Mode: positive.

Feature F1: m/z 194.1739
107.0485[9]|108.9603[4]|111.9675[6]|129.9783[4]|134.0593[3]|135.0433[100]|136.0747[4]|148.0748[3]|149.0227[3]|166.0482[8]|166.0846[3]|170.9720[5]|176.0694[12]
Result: Unassigned. RT 180 s.

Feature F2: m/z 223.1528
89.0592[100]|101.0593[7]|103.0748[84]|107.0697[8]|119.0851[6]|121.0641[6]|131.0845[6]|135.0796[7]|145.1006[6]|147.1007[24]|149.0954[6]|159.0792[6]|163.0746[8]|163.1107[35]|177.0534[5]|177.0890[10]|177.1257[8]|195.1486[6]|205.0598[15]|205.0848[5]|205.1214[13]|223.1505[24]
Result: C10H23O5+; most likely C10H22O5 as [M+H]+. No structure assigned. Class: Organooxygen compounds. (p = 0.91). RT 182 s.
Annotated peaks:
- 89.0592: C4H9O2+
- 101.0593: C5H9O2+
- 103.0748: C5H11O2+
- 107.0697: C4H11O3+
- 119.0851: C9H11+
- 121.0641: C8H9O+
- 135.0796: C9H11O+
- 147.1007: C7H15O3+
- 223.1505: C10H23O5+ precursor
Possible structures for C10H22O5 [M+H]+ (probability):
- 16% CC(O)COC(C)COCCOCCO (in silico)
- 8% 2-[2-[2-(2-hydroxyethoxy)ethoxy]propoxy]propan-1-ol, CC(CO)OCC(C)OCCOCCO
- 3% CC(CO)OC(C)COCCOCCO (in silico)
- 73% other

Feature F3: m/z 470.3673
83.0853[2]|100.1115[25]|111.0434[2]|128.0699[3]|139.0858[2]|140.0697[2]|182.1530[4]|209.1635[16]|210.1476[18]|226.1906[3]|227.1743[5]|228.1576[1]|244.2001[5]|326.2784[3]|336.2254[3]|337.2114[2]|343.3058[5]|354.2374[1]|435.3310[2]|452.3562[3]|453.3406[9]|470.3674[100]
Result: C24H48N5O4+; most likely C24H47N5O4 as [M+H]+. No structure assigned. (p = 0.99). RT 182 s.
Annotated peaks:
- 83.0853: C6H11+
- 100.1115: C6H14N+
- 111.0434: C6H7O2+
- 128.0699: C6H10NO2+
- 139.0858: C7H11N2O+
- 140.0697: C7H10NO2+
- 182.1530: C11H20NO+
- 209.1635: C12H21N2O+
- 210.1476: C12H20NO2+
- 226.1906: C12H24N3O+
- 227.1743: C12H23N2O2+
- 228.1576: C12H22NO3+
- 244.2001: C12H26N3O2+
- 326.2784: C18H36N3O2+
- 354.2374: C18H32N3O4+
- 435.3310: C24H43N4O3+
- 452.3562: C24H46N5O3+
- 453.3406: C24H45N4O4+
- 470.3674: C24H48N5O4+ precursor

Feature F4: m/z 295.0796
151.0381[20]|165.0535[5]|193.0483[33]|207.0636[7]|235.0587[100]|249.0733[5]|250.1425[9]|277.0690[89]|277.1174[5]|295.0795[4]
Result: C14H15O7+; most likely C14H14O7 as [M+H]+. No structure assigned. (p = 0.87). RT 182 s.
Annotated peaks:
- 151.0381: C8H7O3+
- 165.0535: C9H9O3+
- 193.0483: C10H9O4+
- 207.0636: C11H11O4+
- 235.0587: C12H11O5+
- 249.0733: C13H13O5+
- 277.0690: C14H13O6+
- 295.0795: C14H15O7+ precursor

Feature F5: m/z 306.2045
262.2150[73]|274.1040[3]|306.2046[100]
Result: Tentative composition C18H28NO3+. (p = 0.81). RT 184 s.
Annotated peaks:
- 262.2150: C17H28NO+
- 306.2046: C18H28NO3+ precursor

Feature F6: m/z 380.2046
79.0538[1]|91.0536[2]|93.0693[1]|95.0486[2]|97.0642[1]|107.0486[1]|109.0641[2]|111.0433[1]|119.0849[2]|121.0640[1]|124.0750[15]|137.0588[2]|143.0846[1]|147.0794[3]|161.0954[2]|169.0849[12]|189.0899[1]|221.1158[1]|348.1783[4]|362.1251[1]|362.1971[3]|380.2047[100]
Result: Composition C20H30NO6+; not identified further. (p = 0.91). RT 185 s.
Annotated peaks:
- 79.0538: C6H7+
- 91.0536: C7H7+
- 93.0693: C7H9+
- 95.0486: C6H7O+
- 97.0642: C6H9O+
- 107.0486: C7H7O+
- 109.0641: C7H9O+
- 111.0433: C6H7O2+
- 119.0849: C9H11+
- 121.0640: C8H9O+
- 124.0750: C7H10NO+
- 137.0588: C8H9O2+
- 143.0846: C11H11+
- 147.0794: C10H11O+
- 161.0954: C11H13O+
- 169.0849: C9H13O3+
- 189.0899: C12H13O2+
- 221.1158: C13H17O3+
- 348.1783: C19H26NO5+
- 380.2047: C20H30NO6+ precursor

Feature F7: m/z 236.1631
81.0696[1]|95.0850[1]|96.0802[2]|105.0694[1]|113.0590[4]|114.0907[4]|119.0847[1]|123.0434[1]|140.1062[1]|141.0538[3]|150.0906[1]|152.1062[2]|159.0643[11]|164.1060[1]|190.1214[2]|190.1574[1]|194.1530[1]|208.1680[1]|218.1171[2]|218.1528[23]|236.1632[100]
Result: Composition C14H22NO2+; not identified further. (p = 0.99). RT 187 s.
Annotated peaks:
- 96.0802: C6H10N+
- 105.0694: C8H9+
- 113.0590: C6H9O2+
- 114.0907: C6H12NO+
- 123.0434: C7H7O2+
- 152.1062: C9H14NO+
- 164.1060: C10H14NO+
- 190.1214: C12H16NO+
- 194.1530: C12H20NO+
- 208.1680: C13H22NO+
- 218.1528: C14H20NO+
- 236.1632: C14H22NO2+ precursor

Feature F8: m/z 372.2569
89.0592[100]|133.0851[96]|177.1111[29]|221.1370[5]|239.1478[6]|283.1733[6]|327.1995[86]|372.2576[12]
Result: C16H38NO8+; most likely C16H34O8 as [M+NH4]+. No structure assigned. Class: Organooxygen compounds. (p = 0.96). RT 187 s.
Annotated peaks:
- 89.0592: C4H9O2+
- 133.0851: C6H13O3+
- 177.1111: C8H17O4+
- 239.1478: C10H23O6+
- 283.1733: C12H27O7+
- 327.1995: C14H31O8+
- 372.2576: C16H38NO8+ precursor
Possible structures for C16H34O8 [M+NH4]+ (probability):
- 20% CCOCCOCCOCCOCCOCCOCCOCCO
- 80% other

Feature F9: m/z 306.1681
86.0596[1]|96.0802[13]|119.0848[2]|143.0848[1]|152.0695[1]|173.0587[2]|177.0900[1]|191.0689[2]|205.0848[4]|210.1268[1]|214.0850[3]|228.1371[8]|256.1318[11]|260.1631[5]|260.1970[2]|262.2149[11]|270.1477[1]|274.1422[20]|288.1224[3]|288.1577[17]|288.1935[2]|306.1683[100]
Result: C17H24NO4+; most likely C17H23NO4 as [M+H]+. No structure assigned. (p = 0.88). RT 187 s.
Annotated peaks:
- 86.0596: C4H8NO+
- 96.0802: C6H10N+
- 119.0848: C9H11+
- 143.0848: C11H11+
- 152.0695: C8H10NO2+
- 173.0587: C11H9O2+
- 177.0900: C11H13O2+
- 191.0689: C11H11O3+
- 205.0848: C12H13O3+
- 210.1268: C15H16N+
- 228.1371: C15H18NO+
- 256.1318: C16H18NO2+
- 260.1631: C16H22NO2+
- 270.1477: C17H20NO2+
- 274.1422: C16H20NO3+
- 288.1577: C17H22NO3+
- 306.1683: C17H24NO4+ precursor

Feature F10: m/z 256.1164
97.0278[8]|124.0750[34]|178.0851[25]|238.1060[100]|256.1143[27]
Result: C12H18NO5+; most likely C12H17NO5 as [M+H]+. No structure assigned. (p = 0.74). RT 188 s.
Annotated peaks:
- 97.0278: C5H5O2+
- 124.0750: C7H10NO+
- 178.0851: C10H12NO2+
- 238.1060: C12H16NO4+
- 256.1143: C12H18NO5+ precursor
Possible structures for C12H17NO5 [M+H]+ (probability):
- 23% Rubrobramide, CC(C)CC12NC(=O)C3(O)C(=O)CC(C)(OC13)O2
- 4% CCC(C)C12NC(=O)C3(O)C(=O)CC(C)(OC31)O2
- 4% COC(=O)CCC1C(=O)NC2(C)OC(=O)CC12C
- 69% other

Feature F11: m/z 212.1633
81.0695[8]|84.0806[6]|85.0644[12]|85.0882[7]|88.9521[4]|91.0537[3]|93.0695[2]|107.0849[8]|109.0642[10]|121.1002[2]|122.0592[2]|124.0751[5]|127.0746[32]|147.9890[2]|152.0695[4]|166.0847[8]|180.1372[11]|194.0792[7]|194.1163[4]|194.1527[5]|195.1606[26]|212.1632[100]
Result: Composition C12H22NO2+; not identified further. (p = 0.96). RT 188 s.
Annotated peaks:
- 81.0695: C6H9+
- 84.0806: C5H10N+
- 85.0644: C5H9O+
- 91.0537: C7H7+
- 93.0695: C7H9+
- 107.0849: C8H11+
- 109.0642: C7H9O+
- 121.1002: C9H13+
- 124.0751: C7H10NO+
- 127.0746: C7H11O2+
- 180.1372: C11H18NO+
- 194.1527: C12H20NO+
- 212.1632: C12H22NO2+ precursor

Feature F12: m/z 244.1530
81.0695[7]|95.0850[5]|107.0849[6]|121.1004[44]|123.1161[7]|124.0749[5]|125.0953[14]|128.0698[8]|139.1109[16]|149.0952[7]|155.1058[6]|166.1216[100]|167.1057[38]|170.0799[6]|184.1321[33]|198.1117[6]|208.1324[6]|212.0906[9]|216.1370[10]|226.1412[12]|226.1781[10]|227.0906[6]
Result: Composition C12H22NO4+; not identified further. (p = 1.00). RT 188 s.
Annotated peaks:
- 81.0695: C6H9+
- 95.0850: C7H11+
- 107.0849: C8H11+
- 121.1004: C9H13+
- 123.1161: C9H15+
- 124.0749: C7H10NO+
- 125.0953: C8H13O+
- 128.0698: C6H10NO2+
- 139.1109: C9H15O+
- 149.0952: C10H13O+
- 155.1058: C9H15O2+
- 166.1216: C10H16NO+
- 167.1057: C10H15O2+
- 170.0799: C8H12NO3+
- 184.1321: C10H18NO2+
- 198.1117: C10H16NO3+
- 208.1324: C12H18NO2+

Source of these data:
Source given for the study: environmental samples
MS platform: Q Exactive
Study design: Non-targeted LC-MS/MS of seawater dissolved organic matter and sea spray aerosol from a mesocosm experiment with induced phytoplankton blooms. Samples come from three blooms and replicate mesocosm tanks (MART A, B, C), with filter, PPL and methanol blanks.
Material: seawater dissolved organic matter
Extract: PPL solid-phase extraction
Setting: BEAST 2018 mesocosm experiment
Bloom: 3
Title: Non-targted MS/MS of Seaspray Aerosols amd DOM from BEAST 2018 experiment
